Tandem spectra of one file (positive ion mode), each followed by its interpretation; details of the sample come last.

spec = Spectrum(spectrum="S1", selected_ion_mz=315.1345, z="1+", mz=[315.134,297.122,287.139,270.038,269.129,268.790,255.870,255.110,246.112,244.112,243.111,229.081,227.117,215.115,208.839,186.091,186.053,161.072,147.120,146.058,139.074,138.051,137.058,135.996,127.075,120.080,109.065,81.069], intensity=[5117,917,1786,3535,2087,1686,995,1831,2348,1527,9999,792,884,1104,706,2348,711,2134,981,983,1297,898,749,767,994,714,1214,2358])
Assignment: Composition C17H19N2O4+; not identified further.
Peaks:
- m/z 315.134 C17H19N2O4+ precursor
- m/z 297.122 C17H17N2O3+ loss of H2O
- m/z 287.139 C16H19N2O3+ loss of CO
- m/z 269.129 C16H17N2O2+ loss of CH2O2
- m/z 246.112 C14H16NO3+ loss of C3H3NO
- m/z 243.111 C14H15N2O2+ loss of C3H4O2
- m/z 227.117 C14H15N2O+ loss of C3H4O3
- m/z 186.091 C12H12NO+
- m/z 139.074 C8H11O2+
- m/z 127.075 C7H11O2+
- m/z 120.080 C8H10N+
- m/z 109.065 C7H9O+
- m/z 81.069 C6H9+

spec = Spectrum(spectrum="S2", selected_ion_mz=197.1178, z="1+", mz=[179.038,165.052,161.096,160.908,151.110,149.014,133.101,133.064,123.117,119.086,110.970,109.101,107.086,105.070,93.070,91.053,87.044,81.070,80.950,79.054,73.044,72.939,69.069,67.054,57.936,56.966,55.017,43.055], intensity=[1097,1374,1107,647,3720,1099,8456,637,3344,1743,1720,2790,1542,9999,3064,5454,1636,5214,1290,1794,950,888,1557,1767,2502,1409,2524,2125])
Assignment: C11H17O3+; most likely C11H16O3 as [M+H]+. No structure assigned.
Peaks:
- m/z 161.096 C11H13O+ loss of 2 H2O
- m/z 133.101 C10H13+ loss of CH2O2 + H2O
- m/z 133.064 C9H9O+ loss of C2H8O2
- m/z 123.117 C9H15+ loss of C2H2O3
- m/z 119.086 C9H11+ loss of C2H6O3
- m/z 109.101 C8H13+ loss of C3H4O3
- m/z 107.086 C8H11+ loss of C3H6O3
- m/z 105.070 C8H9+ loss of C3H8O3
- m/z 93.070 C7H9+
- m/z 87.044 C4H7O2+
- m/z 81.070 C6H9+
- m/z 79.054 C6H7+
- m/z 69.069 C5H9+
- m/z 67.054 C5H7+
- m/z 55.017 C3H3O+
- m/z 43.055 C3H7+
Ranked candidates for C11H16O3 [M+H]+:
- Loliolide, CC1(C)CC(O)CC2(C)OC(=O)C=C12 (0.48)
- CC1(C)CC=CC2(C)OC(=O)C(O)C12 (0.04)
- other (0.48)

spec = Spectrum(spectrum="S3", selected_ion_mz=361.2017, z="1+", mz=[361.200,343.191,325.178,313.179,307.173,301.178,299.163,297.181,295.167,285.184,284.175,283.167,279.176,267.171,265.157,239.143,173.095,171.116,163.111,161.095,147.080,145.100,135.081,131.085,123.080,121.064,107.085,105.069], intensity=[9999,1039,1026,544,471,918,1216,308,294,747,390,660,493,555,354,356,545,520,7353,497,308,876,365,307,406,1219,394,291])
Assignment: [M+H]+ of Cortisone (C21H28O5); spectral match. CC12CCC(=O)C=C1CCC1C2C(=O)CC2(C)C1CCC2(O)C(=O)CO No standard was run, so an isomer is possible.
Peaks:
- m/z 361.200 C21H29O5+ precursor
- m/z 313.179 C20H25O3+ loss of CH4O2
- m/z 299.163 C19H23O3+ loss of C2H6O2
- m/z 285.184 C19H25O2+ loss of C2H4O3
- m/z 239.143 C17H19O+
- m/z 173.095 C12H13O+
- m/z 171.116 C13H15+
- m/z 163.111 C11H15O+
- m/z 161.095 C11H13O+
- m/z 147.080 C10H11O+
- m/z 145.100 C11H13+
- m/z 123.080 C8H11O+
- m/z 121.064 C8H9O+
- m/z 107.085 C8H11+
- m/z 105.069 C8H9+

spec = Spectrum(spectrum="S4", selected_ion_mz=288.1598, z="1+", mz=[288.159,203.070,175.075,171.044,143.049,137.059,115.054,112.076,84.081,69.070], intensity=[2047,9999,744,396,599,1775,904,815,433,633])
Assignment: Composition C17H22NO3+; not identified further. Likely class: Phenols.
Peaks:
- m/z 288.159 C17H22NO3+ precursor
- m/z 203.070 C12H11O3+ loss of C5H11N
- m/z 175.075 C11H11O2+
- m/z 143.049 C10H7O+
- m/z 137.059 C8H9O2+
- m/z 115.054 C9H7+
- m/z 112.076 C6H10NO+
- m/z 84.081 C5H10N+
- m/z 69.070 C5H9+

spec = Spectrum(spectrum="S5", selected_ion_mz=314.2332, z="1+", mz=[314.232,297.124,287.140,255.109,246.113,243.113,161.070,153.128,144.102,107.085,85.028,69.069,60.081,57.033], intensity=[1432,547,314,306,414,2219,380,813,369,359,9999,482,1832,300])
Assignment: Composition C17H32NO4+; not identified further. Likely class: Fatty Acyls.
Peaks:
- m/z 314.232 C17H32NO4+ precursor
- m/z 153.128 C10H17O+
- m/z 85.028 C4H5O2+
- m/z 69.069 C5H9+
- m/z 60.081 C3H10N+

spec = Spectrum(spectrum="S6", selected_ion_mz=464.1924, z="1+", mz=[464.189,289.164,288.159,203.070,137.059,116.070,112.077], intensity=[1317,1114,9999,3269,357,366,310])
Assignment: C23H30NO9+; most likely C23H29NO9 as [M+H]+. No structure assigned. Likely class: Organooxygen compounds.
Peaks:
- m/z 464.189 C23H30NO9+ precursor
- m/z 288.159 C17H22NO3+
- m/z 203.070 C12H11O3+
Ranked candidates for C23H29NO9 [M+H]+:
- COc1cc(C=CC=CC(=O)N2CCCCC2)ccc1OC1OC(C(=O)O)C(O)C(O)C1O (in silico) (0.21)
- COc1ccc(C=CC=CC(=O)N2CCCCC2)cc1OC1OC(C(=O)O)C(O)C(O)C1O (in silico) (0.03)
- other (0.76)

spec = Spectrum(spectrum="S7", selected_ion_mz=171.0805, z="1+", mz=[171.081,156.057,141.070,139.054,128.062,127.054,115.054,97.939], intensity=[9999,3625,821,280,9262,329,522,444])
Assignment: Composition C12H11O+; not identified further.
Peaks:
- m/z 171.081 C12H11O+ precursor
- m/z 156.057 C11H8O+•
- m/z 141.070 C11H9+ loss of CH2O
- m/z 128.062 C10H8+•
- m/z 115.054 C9H7+ loss of C3H4O
Ranked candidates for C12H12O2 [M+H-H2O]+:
- (6-methoxynaphthalen-2-yl)methanol, COc1ccc2cc(CO)ccc2c1 (0.10)
- other (0.90)

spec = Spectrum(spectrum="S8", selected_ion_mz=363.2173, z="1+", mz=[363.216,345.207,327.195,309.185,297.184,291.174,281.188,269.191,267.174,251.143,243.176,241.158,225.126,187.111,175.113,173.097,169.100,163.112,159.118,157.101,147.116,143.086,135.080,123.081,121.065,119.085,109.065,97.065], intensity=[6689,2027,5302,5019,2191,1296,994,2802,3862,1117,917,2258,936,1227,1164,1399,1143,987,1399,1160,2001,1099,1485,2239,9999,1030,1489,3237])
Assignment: Hydrocortisone, C21H30O5, [M+H]+, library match (level 2). SMILES CC12CCC(=O)C=C1CCC1C2C(O)CC2(C)C1CCC2(O)C(=O)CO Isomers are not excluded. Class: Steroids and steroid derivatives.
Peaks:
- m/z 363.216 C21H31O5+ precursor
- m/z 327.195 C21H27O3+ loss of 2 H2O
- m/z 309.185 C21H25O2+ loss of 3 H2O
- m/z 297.184 C20H25O2+ loss of CH6O3
- m/z 291.174 C21H23O+ loss of H8O4
- m/z 267.174 C19H23O+ loss of C2H8O4
- m/z 251.143 C18H19O+
- m/z 241.158 C17H21O+
- m/z 187.111 C13H15O+
- m/z 173.097 C12H13O+
- m/z 169.100 C13H13+
- m/z 163.112 C11H15O+
- m/z 157.101 C12H13+
- m/z 147.116 C11H15+
- m/z 143.086 C11H11+
- m/z 135.080 C9H11O+
- m/z 123.081 C8H11O+
- m/z 121.065 C8H9O+
- m/z 119.085 C9H11+
- m/z 109.065 C7H9O+
- m/z 97.065 C6H9O+

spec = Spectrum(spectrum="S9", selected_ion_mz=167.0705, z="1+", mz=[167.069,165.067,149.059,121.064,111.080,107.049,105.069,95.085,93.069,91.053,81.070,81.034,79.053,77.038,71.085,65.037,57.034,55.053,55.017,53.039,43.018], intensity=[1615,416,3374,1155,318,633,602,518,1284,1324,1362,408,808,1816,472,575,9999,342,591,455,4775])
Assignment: C9H11O3+; most likely C9H10O3 as [M+H]+. No structure assigned.
Peaks:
- m/z 149.059 C9H9O2+ loss of H2O
- m/z 121.064 C8H9O+ loss of CH2O2
- m/z 107.049 C7H7O+ loss of C2H4O2
- m/z 105.069 C8H9+ loss of CH2O3
- m/z 95.085 C7H11+ loss of C2O3
- m/z 93.069 C7H9+ loss of C2H2O3
- m/z 91.053 C7H7+ loss of C2H4O3
- m/z 81.070 C6H9+ loss of C3H2O3
- m/z 81.034 C5H5O+ loss of C4H6O2
- m/z 77.038 C6H5+ loss of C3H6O3
- m/z 57.034 C3H5O+
- m/z 55.017 C3H3O+
- m/z 53.039 C4H5+
- m/z 43.018 C2H3O+

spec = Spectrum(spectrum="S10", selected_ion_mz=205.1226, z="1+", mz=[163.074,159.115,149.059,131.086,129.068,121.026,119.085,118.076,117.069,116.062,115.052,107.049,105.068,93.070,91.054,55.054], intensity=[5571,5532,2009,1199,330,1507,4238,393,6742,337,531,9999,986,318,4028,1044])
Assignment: 2-Hydroxyibuprofen, CC(C(=O)O)c1ccc(CC(C)(C)O)cc1; C13H18O3, [M+H-H2O]+. No standard was run. Likely class: Phenylpropanoic acids.
Peaks:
- m/z 163.074 C10H11O2+ loss of C3H6
- m/z 149.059 C9H9O2+ (*c1ccc(C(C)C(=O)O)cc1)
- m/z 131.086 C10H11+ loss of C3H6O2
- m/z 119.085 C9H11+ loss of C4H6O2
- m/z 117.069 C9H9+ loss of C4H8O2
- m/z 107.049 C7H7O+ loss of C6H10O
- m/z 91.054 C7H7+ benzyl/tropylium
- m/z 55.054 C4H7+
Ranked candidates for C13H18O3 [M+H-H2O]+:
- 2-Hydroxyibuprofen, CC(C(=O)O)c1ccc(CC(C)(C)O)cc1 (0.92)
- other (0.08)

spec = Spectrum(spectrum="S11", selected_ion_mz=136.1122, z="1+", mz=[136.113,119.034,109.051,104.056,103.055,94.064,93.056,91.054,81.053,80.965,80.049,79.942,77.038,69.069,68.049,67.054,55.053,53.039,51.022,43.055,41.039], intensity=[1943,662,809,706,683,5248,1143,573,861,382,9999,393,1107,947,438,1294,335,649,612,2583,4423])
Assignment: Composition C9H14N+; not identified further.
Peaks:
- m/z 136.113 C9H14N+ precursor
- m/z 94.064 C6H8N+ loss of C3H6
- m/z 91.054 C7H7+ loss of C2H7N
- m/z 80.049 C5H6N+ loss of C4H8
- m/z 77.038 C6H5+ loss of C3H9N
- m/z 68.049 C4H6N+ loss of C5H8
- m/z 67.054 C5H7+ loss of C4H7N
- m/z 53.039 C4H5+ loss of C5H9N
- m/z 43.055 C3H7+ loss of C6H7N
- m/z 41.039 C3H5+ loss of C6H9N

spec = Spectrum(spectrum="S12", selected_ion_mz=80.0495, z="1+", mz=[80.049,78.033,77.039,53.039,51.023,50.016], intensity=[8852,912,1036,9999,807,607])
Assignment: Composition C5H6N+; not identified further.
Peaks:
- m/z 80.049 C5H6N+ precursor
- m/z 53.039 C4H5+ loss of HCN
- m/z 51.023 C4H3+ loss of CH3N

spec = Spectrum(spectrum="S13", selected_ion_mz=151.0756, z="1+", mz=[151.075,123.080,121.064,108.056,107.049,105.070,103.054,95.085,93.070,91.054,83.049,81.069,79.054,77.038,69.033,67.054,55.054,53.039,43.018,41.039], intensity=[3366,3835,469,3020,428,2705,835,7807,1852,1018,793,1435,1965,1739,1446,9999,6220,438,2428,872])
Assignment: Composition C9H11O2+; not identified further.
Peaks:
- m/z 151.075 C9H11O2+ precursor
- m/z 123.080 C8H11O+ loss of CO
- m/z 121.064 C8H9O+ loss of CH2O
- m/z 108.056 C7H8O+•
- m/z 107.049 C7H7O+ loss of C2H4O
- m/z 105.070 C8H9+ loss of CH2O2
- m/z 103.054 C8H7+ loss of CH4O2
- m/z 95.085 C7H11+ loss of C2O2
- m/z 93.070 C7H9+ loss of C2H2O2
- m/z 91.054 C7H7+ loss of C2H4O2
- m/z 83.049 C5H7O+ loss of C4H4O
- m/z 81.069 C6H9+ loss of C3H2O2
- m/z 79.054 C6H7+ loss of C3H4O2
- m/z 77.038 C6H5+ loss of C3H6O2
- m/z 69.033 C4H5O+ loss of C5H6O
- m/z 67.054 C5H7+ loss of C4H4O2
- m/z 55.054 C4H7+ loss of C5H4O2
- m/z 53.039 C4H5+ loss of C5H6O2
- m/z 43.018 C2H3O+
- m/z 41.039 C3H5+
Ranked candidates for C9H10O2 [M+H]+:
- CC1=CC(=O)C(C)=C(C)C1=O (0.09)
- CC=Cc1ccc(C)c(=O)o1 (in silico) (0.03)
- other (0.88)

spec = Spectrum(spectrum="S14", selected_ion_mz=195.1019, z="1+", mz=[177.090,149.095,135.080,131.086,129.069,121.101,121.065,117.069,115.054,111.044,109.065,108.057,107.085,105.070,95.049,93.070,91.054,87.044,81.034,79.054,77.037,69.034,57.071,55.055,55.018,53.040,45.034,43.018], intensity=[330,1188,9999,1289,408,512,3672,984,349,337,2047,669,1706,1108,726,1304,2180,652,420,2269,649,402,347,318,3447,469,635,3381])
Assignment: Composition C11H15O3+; not identified further.
Peaks:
- m/z 149.095 C10H13O+ loss of CH2O2
- m/z 135.080 C9H11O+ loss of C2H4O2
- m/z 131.086 C10H11+ loss of CH2O2 + H2O
- m/z 129.069 C10H9+ loss of CH6O3
- m/z 121.101 C9H13+ loss of C2H2O3
- m/z 121.065 C8H9O+ loss of C3H6O2
- m/z 117.069 C9H9+ loss of C2H6O3
- m/z 109.065 C7H9O+ loss of C4H6O2
- m/z 107.085 C8H11+ loss of C3H4O3
- m/z 105.070 C8H9+ loss of C3H6O3
- m/z 95.049 C6H7O+
- m/z 93.070 C7H9+
- m/z 91.054 C7H7+
- m/z 87.044 C4H7O2+
- m/z 79.054 C6H7+
- m/z 69.034 C4H5O+
- m/z 55.018 C3H3O+
- m/z 45.034 C2H5O+
- m/z 43.018 C2H3O+

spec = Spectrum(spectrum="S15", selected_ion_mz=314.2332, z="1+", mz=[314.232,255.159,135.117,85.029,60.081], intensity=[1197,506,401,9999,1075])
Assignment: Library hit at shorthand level: CAR 10:1 | C17H32NO4 | [M]+.
Peaks:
- m/z 314.232 C17H32NO4+ precursor
- m/z 255.159 C14H23O4+ loss of C3H9N
- m/z 135.117 C10H15+
- m/z 85.029 C4H5O2+
- m/z 60.081 C3H10N+

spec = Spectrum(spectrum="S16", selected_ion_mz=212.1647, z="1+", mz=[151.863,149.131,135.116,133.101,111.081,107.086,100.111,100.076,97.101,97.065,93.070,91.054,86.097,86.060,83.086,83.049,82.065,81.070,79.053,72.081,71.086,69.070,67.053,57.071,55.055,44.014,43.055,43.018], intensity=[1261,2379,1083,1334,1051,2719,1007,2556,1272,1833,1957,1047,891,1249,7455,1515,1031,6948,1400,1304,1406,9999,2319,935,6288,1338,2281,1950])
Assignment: Composition C12H22NO2+; not identified further.
Peaks:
- m/z 135.116 C10H15+ loss of C2H7NO2
- m/z 133.101 C10H13+ loss of C2H9NO2
- m/z 111.081 C7H11O+
- m/z 107.086 C8H11+
- m/z 100.111 C6H14N+
- m/z 100.076 C5H10NO+
- m/z 97.101 C7H13+
- m/z 97.065 C6H9O+
- m/z 93.070 C7H9+
- m/z 91.054 C7H7+
- m/z 86.097 C5H12N+
- m/z 86.060 C4H8NO+
- m/z 83.086 C6H11+
- m/z 83.049 C5H7O+
- m/z 82.065 C5H8N+
- m/z 81.070 C6H9+
- m/z 72.081 C4H10N+
- m/z 71.086 C5H11+
- m/z 69.070 C5H9+
- m/z 57.071 C4H9+
- m/z 55.055 C4H7+
- m/z 44.014 CH2NO+
- m/z 43.055 C3H7+
- m/z 43.018 C2H3O+
Ranked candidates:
- 12-amino-12-oxododecanoic acid, NC(=O)CCCCCCCCCCC(=O)O as [M+H-H2O]+ (in silico) (0.06)
- azacyclotridecane-2,13-dione, O=C1CCCCCCCCCCC(=O)N1 as [M+H]+ (0.06)
- other (0.88)

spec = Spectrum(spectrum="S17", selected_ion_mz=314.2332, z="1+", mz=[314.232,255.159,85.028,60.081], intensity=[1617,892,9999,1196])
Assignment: C17H32NO4, seen as [M]+: CAR 10:1. Belongs to acylcarnitine.
Peaks:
- m/z 314.232 C17H32NO4+ precursor
- m/z 255.159 C14H23O4+ loss of C3H9N
- m/z 85.028 C4H5O2+
- m/z 60.081 C3H10N+

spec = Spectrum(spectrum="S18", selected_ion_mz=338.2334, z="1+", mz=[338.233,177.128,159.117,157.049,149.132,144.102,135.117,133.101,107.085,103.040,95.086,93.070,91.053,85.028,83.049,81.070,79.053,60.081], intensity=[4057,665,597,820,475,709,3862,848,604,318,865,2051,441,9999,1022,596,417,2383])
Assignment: CAR 12:3, C19H31NO4, [M+H]+; acylcarnitine by its class-specific fragments.
Peaks:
- m/z 338.233 C19H32NO4+ precursor
- m/z 177.128 C12H17O+
- m/z 159.117 C12H15+
- m/z 157.049 C7H9O4+
- m/z 149.132 C11H17+
- m/z 144.102 C7H14NO2+
- m/z 135.117 C10H15+
- m/z 133.101 C10H13+
- m/z 107.085 C8H11+
- m/z 95.086 C7H11+
- m/z 93.070 C7H9+
- m/z 91.053 C7H7+
- m/z 85.028 C4H5O2+
- m/z 83.049 C5H7O+
- m/z 81.070 C6H9+
- m/z 79.053 C6H7+
- m/z 60.081 C3H10N+

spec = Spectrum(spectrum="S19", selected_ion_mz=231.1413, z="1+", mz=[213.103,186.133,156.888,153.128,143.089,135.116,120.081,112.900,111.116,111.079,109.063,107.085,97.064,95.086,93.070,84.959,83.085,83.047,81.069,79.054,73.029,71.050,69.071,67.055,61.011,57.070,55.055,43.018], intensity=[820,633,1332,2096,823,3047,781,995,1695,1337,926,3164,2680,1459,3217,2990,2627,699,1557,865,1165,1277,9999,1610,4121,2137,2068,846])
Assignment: Composition C12H23O2S+; not identified further.
Peaks:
- m/z 153.128 C10H17O+ loss of C2H6OS
- m/z 143.089 C8H15S+ loss of C4H8O2
- m/z 135.116 C10H15+ loss of C2H8O2S
- m/z 111.116 C8H15+
- m/z 107.085 C8H11+
- m/z 97.064 C6H9O+
- m/z 95.086 C7H11+
- m/z 93.070 C7H9+
- m/z 83.085 C6H11+
- m/z 81.069 C6H9+
- m/z 79.054 C6H7+
- m/z 71.050 C4H7O+
- m/z 69.071 C5H9+
- m/z 67.055 C5H7+
- m/z 61.011 C2H5S+
- m/z 57.070 C4H9+
- m/z 55.055 C4H7+
- m/z 43.018 C2H3O+

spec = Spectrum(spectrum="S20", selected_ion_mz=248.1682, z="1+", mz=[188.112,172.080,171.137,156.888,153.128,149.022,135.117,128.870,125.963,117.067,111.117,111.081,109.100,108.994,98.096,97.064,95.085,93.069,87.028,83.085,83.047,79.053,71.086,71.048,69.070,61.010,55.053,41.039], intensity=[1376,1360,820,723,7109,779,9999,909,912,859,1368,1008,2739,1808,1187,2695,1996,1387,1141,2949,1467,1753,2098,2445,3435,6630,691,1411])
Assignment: Composition C12H26NO2S+; not identified further. Another ion of the same compound would help confirm this.
Peaks:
- m/z 171.137 C10H19O2+ loss of C2H7NS
- m/z 153.128 C10H17O+ loss of C2H9NOS
- m/z 135.117 C10H15+
- m/z 111.117 C8H15+
- m/z 97.064 C6H9O+
- m/z 95.085 C7H11+
- m/z 83.085 C6H11+
- m/z 71.086 C5H11+
- m/z 71.048 C4H7O+
- m/z 69.070 C5H9+
- m/z 61.010 C2H5S+
- m/z 41.039 C3H5+

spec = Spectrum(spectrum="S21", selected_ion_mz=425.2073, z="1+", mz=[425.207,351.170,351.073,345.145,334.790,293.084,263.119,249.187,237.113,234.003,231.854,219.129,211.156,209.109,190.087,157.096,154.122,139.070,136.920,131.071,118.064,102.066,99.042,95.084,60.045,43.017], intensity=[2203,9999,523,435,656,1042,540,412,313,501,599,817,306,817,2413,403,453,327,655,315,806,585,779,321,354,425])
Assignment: benazepril, CCOC(=O)C(CCc1ccccc1)NC1CCc2ccccc2N(CC(=O)O)C1=O or a close isomer (C24H28N2O5, [M+H]+). Likely class: Carboxylic acids and derivatives.
Peaks:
- m/z 425.207 C24H29N2O5+ precursor
- m/z 351.170 C21H23N2O3+ loss of C3H6O2
- m/z 345.145 C18H21N2O5+ loss of C6H8
- m/z 293.084 C21H11NO+•
- m/z 190.087 C11H12NO2+
- m/z 154.122 C9H16NO+
- m/z 43.017 C2H3O+
Ranked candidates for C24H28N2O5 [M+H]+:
- benazepril, CCOC(=O)C(CCc1ccccc1)NC1CCc2ccccc2N(CC(=O)O)C1=O (1.00)
- other (0.00)

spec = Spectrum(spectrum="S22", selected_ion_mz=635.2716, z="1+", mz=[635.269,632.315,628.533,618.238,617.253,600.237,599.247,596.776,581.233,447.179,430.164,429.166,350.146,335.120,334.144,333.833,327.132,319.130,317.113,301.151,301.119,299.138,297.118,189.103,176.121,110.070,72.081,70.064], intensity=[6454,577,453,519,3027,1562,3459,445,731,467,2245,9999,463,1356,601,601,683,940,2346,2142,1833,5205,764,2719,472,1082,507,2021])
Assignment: Unassigned.

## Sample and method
Sample origin: Homo sapiens
Instrument: 6545 Q-TOF LC/MS
Dose: 15 uL injection
Title: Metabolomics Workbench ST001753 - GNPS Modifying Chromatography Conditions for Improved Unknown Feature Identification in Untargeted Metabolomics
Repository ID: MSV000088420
